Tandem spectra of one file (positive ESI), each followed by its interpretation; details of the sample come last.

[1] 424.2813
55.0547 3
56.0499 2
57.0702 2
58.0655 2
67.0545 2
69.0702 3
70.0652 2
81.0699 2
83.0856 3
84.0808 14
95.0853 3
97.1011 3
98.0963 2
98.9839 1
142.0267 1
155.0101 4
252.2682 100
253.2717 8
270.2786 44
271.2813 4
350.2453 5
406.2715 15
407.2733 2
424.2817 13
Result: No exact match. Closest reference: LPE O-16:1 ([M+H]+ 438.2979), shifted by -14.0157 (-CH2). Formula C20H42NO6P, [M+H]+. Suggests one CH2 fewer (demethylated form or lower homolog). Eluted at 6.0 min.
Peak assignments: m/z 67.0545 C5H7+ | m/z 69.0702 C5H9+ | m/z 70.0652 C4H8N+ | m/z 81.0699 C6H9+ | m/z 83.0856 C6H11+ | m/z 84.0808 C5H10N+ | m/z 95.0853 C7H11+ | m/z 97.1011 C7H13+ | m/z 98.0963 C6H12N+ | m/z 98.9839 H4O4P+ | m/z 142.0267 C2H9NO4P+ | m/z 155.0101 C3H8O5P+ | m/z 252.2682 C17H34N+ | m/z 270.2786 C17H36NO+ | m/z 350.2453 C17H37NO4P+ (loss of C3H6O2) | m/z 406.2715 C20H41NO5P+ (loss of H2O) | m/z 424.2817 precursor

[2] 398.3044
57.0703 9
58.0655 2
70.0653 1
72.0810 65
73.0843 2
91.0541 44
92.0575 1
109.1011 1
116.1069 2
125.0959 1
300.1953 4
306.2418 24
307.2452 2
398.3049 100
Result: The ion is C26H40NO2+. Class: Benzene and substituted derivatives. Confidence 1.00. Eluted at 6.0 min.
Peak assignments: m/z 57.0703 C4H9+ | m/z 72.0810 C4H10N+ | m/z 91.0541 C7H7+ | m/z 300.1953 C19H26NO2+ (loss of C7H14) | m/z 306.2418 C19H32NO2+ (loss of C7H8) | m/z 398.3049 precursor

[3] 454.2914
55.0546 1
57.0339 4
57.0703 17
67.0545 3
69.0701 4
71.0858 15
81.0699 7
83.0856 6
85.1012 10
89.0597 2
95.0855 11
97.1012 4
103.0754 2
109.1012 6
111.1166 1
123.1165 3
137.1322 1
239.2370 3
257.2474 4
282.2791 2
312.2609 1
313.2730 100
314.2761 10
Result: Lipid: LPE 16:0 (C21H44NO7P, [M+H]+). Eluted at 6.0 min.
Peak assignments: m/z 57.0339 C3H5O+ | m/z 57.0703 C4H9+ | m/z 71.0858 C5H11+ | m/z 81.0699 C6H9+ | m/z 83.0856 C6H11+ | m/z 85.1012 C6H13+ | m/z 95.0855 C7H11+ | m/z 109.1012 C8H13+ | m/z 257.2474 C16H33O2+ | m/z 313.2730 C19H37O3+

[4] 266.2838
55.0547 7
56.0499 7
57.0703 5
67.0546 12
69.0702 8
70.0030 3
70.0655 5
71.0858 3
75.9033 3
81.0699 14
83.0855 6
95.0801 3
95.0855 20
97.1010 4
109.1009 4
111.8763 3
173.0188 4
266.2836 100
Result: The ion is C18H36N+. Confidence 1.00. Eluted at 6.0 min.
Peak assignments: m/z 55.0547 C4H7+ | m/z 56.0499 C3H6N+ | m/z 57.0703 C4H9+ | m/z 67.0546 C5H7+ | m/z 69.0702 C5H9+ | m/z 70.0655 C4H8N+ | m/z 71.0858 C5H11+ | m/z 81.0699 C6H9+ | m/z 83.0855 C6H11+ | m/z 95.0855 C7H11+ | m/z 97.1010 C7H13+ | m/z 109.1009 C8H13+ | m/z 266.2836 precursor

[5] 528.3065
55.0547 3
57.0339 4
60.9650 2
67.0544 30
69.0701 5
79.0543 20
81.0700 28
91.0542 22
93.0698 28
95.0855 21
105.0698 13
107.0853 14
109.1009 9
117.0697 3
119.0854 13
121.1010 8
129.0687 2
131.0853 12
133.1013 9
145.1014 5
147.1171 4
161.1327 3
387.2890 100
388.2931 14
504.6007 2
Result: LPE 22:5, C27H46NO7P, [M+H]+; lysophosphatidylethanolamine by its class-specific fragments. Eluted at 6.0 min.
Peak assignments: m/z 67.0544 C5H7+ | m/z 69.0701 C5H9+ | m/z 79.0543 C6H7+ | m/z 81.0700 C6H9+ | m/z 91.0542 C7H7+ | m/z 93.0698 C7H9+ | m/z 95.0855 C7H11+ | m/z 105.0698 C8H9+ | m/z 107.0853 C8H11+ | m/z 109.1009 C8H13+ | m/z 119.0854 C9H11+ | m/z 121.1010 C9H13+ | m/z 131.0853 C10H11+ | m/z 133.1013 C10H13+ | m/z 145.1014 C11H13+ | m/z 147.1171 C11H15+ | m/z 387.2890 C25H39O3+

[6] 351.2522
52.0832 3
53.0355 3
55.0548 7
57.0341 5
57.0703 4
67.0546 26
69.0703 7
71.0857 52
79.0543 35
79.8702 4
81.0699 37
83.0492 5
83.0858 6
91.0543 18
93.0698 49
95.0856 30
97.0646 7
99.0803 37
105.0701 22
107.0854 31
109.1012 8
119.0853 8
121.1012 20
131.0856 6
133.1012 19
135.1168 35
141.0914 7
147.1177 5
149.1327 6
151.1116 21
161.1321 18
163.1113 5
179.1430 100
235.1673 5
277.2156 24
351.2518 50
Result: The ion is C21H35O4+. Confidence 1.00. Eluted at 6.0 min.
Peak assignments: m/z 55.0548 C4H7+ | m/z 57.0341 C3H5O+ | m/z 57.0703 C4H9+ | m/z 67.0546 C5H7+ | m/z 69.0703 C5H9+ | m/z 71.0857 C5H11+ | m/z 79.0543 C6H7+ | m/z 81.0699 C6H9+ | m/z 83.0492 C5H7O+ | m/z 83.0858 C6H11+ | m/z 91.0543 C7H7+ | m/z 93.0698 C7H9+ | m/z 95.0856 C7H11+ | m/z 97.0646 C6H9O+ | m/z 99.0803 C6H11O+ | m/z 105.0701 C8H9+ | m/z 107.0854 C8H11+ | m/z 109.1012 C8H13+ | m/z 119.0853 C9H11+ | m/z 121.1012 C9H13+ | m/z 131.0856 C10H11+ | m/z 133.1012 C10H13+ | m/z 135.1168 C10H15+ | m/z 141.0914 C8H13O2+ | m/z 147.1177 C11H15+ | m/z 149.1327 C11H17+ | m/z 151.1116 C10H15O+ | m/z 161.1321 C12H17+ | m/z 163.1113 C11H15O+ | m/z 179.1430 C12H19O+ | m/z 277.2156 C18H29O2+ (loss of C3H6O2) | m/z 351.2518 precursor

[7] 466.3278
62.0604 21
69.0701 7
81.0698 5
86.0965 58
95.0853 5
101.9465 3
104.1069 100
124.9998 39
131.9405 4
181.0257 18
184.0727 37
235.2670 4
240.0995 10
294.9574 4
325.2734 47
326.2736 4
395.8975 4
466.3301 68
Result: [M+H]+ of LPC O-15:1, C23H48NO6P. Confidence 0.94. Eluted at 6.1 min.
Peak assignments: m/z 62.0604 C2H8NO+ | m/z 69.0701 C5H9+ | m/z 81.0698 C6H9+ | m/z 86.0965 C5H12N+ | m/z 95.0853 C7H11+ | m/z 104.1069 C5H14NO+ | m/z 124.9998 C2H6O4P+ | m/z 181.0257 C5H10O5P+ | m/z 184.0727 C5H15NO4P+ | m/z 240.0995 C8H19NO5P+ | m/z 325.2734 C20H37O3+ | m/z 466.3301 precursor

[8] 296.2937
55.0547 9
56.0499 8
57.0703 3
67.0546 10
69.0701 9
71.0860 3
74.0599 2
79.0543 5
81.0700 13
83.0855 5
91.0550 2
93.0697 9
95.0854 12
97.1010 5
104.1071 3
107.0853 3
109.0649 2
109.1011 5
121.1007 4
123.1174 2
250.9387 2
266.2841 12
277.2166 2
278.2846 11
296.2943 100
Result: The ion is C19H38NO+. Confidence 1.00. Eluted at 6.1 min.
Peak assignments: m/z 55.0547 C4H7+ | m/z 56.0499 C3H6N+ | m/z 57.0703 C4H9+ | m/z 67.0546 C5H7+ | m/z 69.0701 C5H9+ | m/z 71.0860 C5H11+ | m/z 74.0599 C3H8NO+ | m/z 79.0543 C6H7+ | m/z 81.0700 C6H9+ | m/z 83.0855 C6H11+ | m/z 91.0550 C7H7+ | m/z 93.0697 C7H9+ | m/z 95.0854 C7H11+ | m/z 97.1010 C7H13+ | m/z 104.1071 C5H14NO+ | m/z 107.0853 C8H11+ | m/z 109.0649 C7H9O+ | m/z 109.1011 C8H13+ | m/z 121.1007 C9H13+ | m/z 123.1174 C9H15+ | m/z 266.2841 C18H36N+ (loss of CH2O) | m/z 278.2846 C19H36N+ (loss of H2O) | m/z 296.2943 precursor

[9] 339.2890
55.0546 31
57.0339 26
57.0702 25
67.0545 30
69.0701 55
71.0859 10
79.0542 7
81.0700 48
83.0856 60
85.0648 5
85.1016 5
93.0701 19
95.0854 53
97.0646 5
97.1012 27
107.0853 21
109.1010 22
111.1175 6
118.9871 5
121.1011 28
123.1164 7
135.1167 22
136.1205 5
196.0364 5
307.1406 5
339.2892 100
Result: The ion is C21H39O3+. Class: Glycerolipids. Possibly formed in the source. Confidence 1.00. Eluted at 6.1 min.
Peak assignments: m/z 55.0546 C4H7+ | m/z 57.0339 C3H5O+ | m/z 57.0702 C4H9+ | m/z 67.0545 C5H7+ | m/z 69.0701 C5H9+ | m/z 71.0859 C5H11+ | m/z 79.0542 C6H7+ | m/z 81.0700 C6H9+ | m/z 83.0856 C6H11+ | m/z 85.0648 C5H9O+ | m/z 85.1016 C6H13+ | m/z 93.0701 C7H9+ | m/z 95.0854 C7H11+ | m/z 97.0646 C6H9O+ | m/z 97.1012 C7H13+ | m/z 107.0853 C8H11+ | m/z 109.1010 C8H13+ | m/z 111.1175 C8H15+ | m/z 121.1011 C9H13+ | m/z 123.1164 C9H15+ | m/z 135.1167 C10H15+ | m/z 339.2892 precursor

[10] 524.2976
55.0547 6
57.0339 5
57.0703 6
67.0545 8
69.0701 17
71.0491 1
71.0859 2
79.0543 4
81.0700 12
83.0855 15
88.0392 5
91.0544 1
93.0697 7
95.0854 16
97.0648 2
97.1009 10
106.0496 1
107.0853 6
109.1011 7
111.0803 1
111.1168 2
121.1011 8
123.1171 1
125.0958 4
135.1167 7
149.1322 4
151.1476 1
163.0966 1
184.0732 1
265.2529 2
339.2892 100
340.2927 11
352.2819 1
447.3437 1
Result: The ion is C24H47NO9P+. Class: Glycerophospholipids. Confidence 1.00. Eluted at 6.2 min.
Peak assignments: m/z 55.0547 C4H7+ | m/z 57.0339 C3H5O+ | m/z 57.0703 C4H9+ | m/z 67.0545 C5H7+ | m/z 69.0701 C5H9+ | m/z 81.0700 C6H9+ | m/z 83.0855 C6H11+ | m/z 88.0392 C3H6NO2+ | m/z 93.0697 C7H9+ | m/z 95.0854 C7H11+ | m/z 97.1009 C7H13+ | m/z 107.0853 C8H11+ | m/z 109.1011 C8H13+ | m/z 121.1011 C9H13+ | m/z 135.1167 C10H15+ | m/z 149.1322 C11H17+ | m/z 339.2892 C21H39O3+

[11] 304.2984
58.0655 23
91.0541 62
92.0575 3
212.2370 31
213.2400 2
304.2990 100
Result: Benzododecinium, CCCCCCCCCCCC[N+](C)(C)Cc1ccccc1 or a close isomer (C21H38N, [M]+). Class: Benzene and substituted derivatives. Confidence 0.97. Eluted at 6.2 min.
Peak assignments: m/z 58.0655 C3H8N+ | m/z 91.0541 C7H7+ | m/z 212.2370 C14H30N+ (loss of C7H8) | m/z 304.2990 precursor
Possible structures for C21H38N [M]+ (probability): Benzododecinium, CCCCCCCCCCCC[N+](C)(C)Cc1ccccc1: 0.97 | none of these: 0.03

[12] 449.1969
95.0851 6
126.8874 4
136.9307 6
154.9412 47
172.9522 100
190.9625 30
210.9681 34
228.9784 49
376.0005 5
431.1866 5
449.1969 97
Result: Not annotated. Eluted at 6.2 min.

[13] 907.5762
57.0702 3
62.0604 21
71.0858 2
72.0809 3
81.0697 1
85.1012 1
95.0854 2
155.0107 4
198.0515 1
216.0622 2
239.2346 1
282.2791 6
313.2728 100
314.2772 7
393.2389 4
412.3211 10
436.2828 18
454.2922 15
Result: The ion is C42H89N2O14P2+. Class: Glycerophospholipids. Confidence 0.99. Eluted at 6.2 min.
Peak assignments: m/z 62.0604 C2H8NO+ | m/z 282.2791 C18H36NO+ | m/z 313.2728 C19H37O3+ | m/z 412.3211 C27H42NO2+ | m/z 454.2922 C21H45NO7P+

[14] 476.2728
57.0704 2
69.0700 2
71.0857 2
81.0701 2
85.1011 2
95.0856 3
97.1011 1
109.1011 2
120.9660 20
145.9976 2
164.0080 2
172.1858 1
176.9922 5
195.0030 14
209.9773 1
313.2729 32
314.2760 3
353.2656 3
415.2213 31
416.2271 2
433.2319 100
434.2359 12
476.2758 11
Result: Lipid LPE 16:0 (C21H44NO7P, [M+Na]+), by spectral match. Belongs to lysophosphatidylethanolamine. Eluted at 6.2 min.
Peak assignments: m/z 57.0704 C4H9+ | m/z 69.0700 C5H9+ | m/z 71.0857 C5H11+ | m/z 81.0701 C6H9+ | m/z 85.1011 C6H13+ | m/z 95.0856 C7H11+ | m/z 97.1011 C7H13+ | m/z 109.1011 C8H13+ | m/z 145.9976 C2H6NNaO3P+ | m/z 164.0080 C2H8NNaO4P+ | m/z 176.9922 C3H7NaO5P+ | m/z 195.0030 C3H9NaO6P+ | m/z 313.2729 C19H37O3+ | m/z 353.2656 C19H38NaO4+ | m/z 415.2213 C19H37NaO6P+ (loss of C2H7NO) | m/z 433.2319 C19H39NaO7P+ (loss of C2H5N) | m/z 476.2758 precursor

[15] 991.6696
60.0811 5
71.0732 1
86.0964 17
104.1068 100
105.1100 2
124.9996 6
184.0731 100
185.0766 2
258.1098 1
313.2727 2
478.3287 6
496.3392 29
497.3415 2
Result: The ion is C48H101N2O14P2+. Class: Glycerophospholipids. Confidence 0.98. Eluted at 6.2 min.
Peak assignments: m/z 60.0811 C3H10N+ | m/z 86.0964 C5H12N+ | m/z 104.1068 C5H14NO+ | m/z 124.9996 C2H6O4P+ | m/z 184.0731 C5H15NO4P+ | m/z 478.3287 C24H49NO6P+ | m/z 496.3392 C24H51NO7P+

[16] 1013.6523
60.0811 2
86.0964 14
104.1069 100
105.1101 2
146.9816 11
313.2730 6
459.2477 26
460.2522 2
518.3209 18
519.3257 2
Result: The ion is C48H100N2NaO14P2+. Class: Glycerophospholipids. Confidence 0.99. Eluted at 6.2 min.
Peak assignments: m/z 86.0964 C5H12N+ | m/z 104.1069 C5H14NO+ | m/z 146.9816 C2H5NaO4P+ | m/z 518.3209 C24H50NNaO7P+

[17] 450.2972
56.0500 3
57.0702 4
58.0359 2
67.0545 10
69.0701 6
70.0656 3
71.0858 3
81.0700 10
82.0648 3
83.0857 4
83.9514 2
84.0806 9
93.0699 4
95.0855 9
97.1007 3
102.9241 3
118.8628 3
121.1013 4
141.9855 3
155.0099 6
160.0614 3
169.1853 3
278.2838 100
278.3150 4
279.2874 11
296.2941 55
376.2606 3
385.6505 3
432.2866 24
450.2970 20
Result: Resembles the [M+H]+ spectrum of LPE O-18:2 (m/z 464.3136); the precursor differs by -CH2. So [M+H]+ of C22H44NO6P. Likely change: one CH2 fewer (demethylated form or lower homolog). The link is tentative. Eluted at 6.2 min.
Peak assignments: m/z 56.0500 C3H6N+ | m/z 57.0702 C4H9+ | m/z 67.0545 C5H7+ | m/z 69.0701 C5H9+ | m/z 70.0656 C4H8N+ | m/z 71.0858 C5H11+ | m/z 81.0700 C6H9+ | m/z 82.0648 C5H8N+ | m/z 83.0857 C6H11+ | m/z 84.0806 C5H10N+ | m/z 93.0699 C7H9+ | m/z 95.0855 C7H11+ | m/z 97.1007 C7H13+ | m/z 121.1013 C9H13+ | m/z 155.0099 C3H8O5P+ | m/z 278.2838 C19H36N+ | m/z 296.2941 C19H38NO+ | m/z 376.2606 C19H39NO4P+ (loss of C3H6O2) | m/z 432.2866 C22H43NO5P+ (loss of H2O) | m/z 450.2970 precursor

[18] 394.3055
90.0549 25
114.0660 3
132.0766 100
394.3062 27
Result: C22H40N3O3+; most likely C22H39N3O3 as [M+H]+. No structure assigned. Confidence 0.96. Eluted at 6.3 min.
Peak assignments: m/z 90.0549 C3H8NO2+ | m/z 132.0766 C4H10N3O2+ | m/z 394.3062 precursor

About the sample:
Organism: Homo sapiens
Instrument: Q Exactive
Run details: method: C18 reverse phase, positive mode, Q Exactive; treatment: sleep restriction/sleep loss; material: stool; time: visit 1; extract: ethanol-water (9:1)
Title: ONR Primary - Stool
Keywords: metabolomics, GNPS, Humans, Sleep
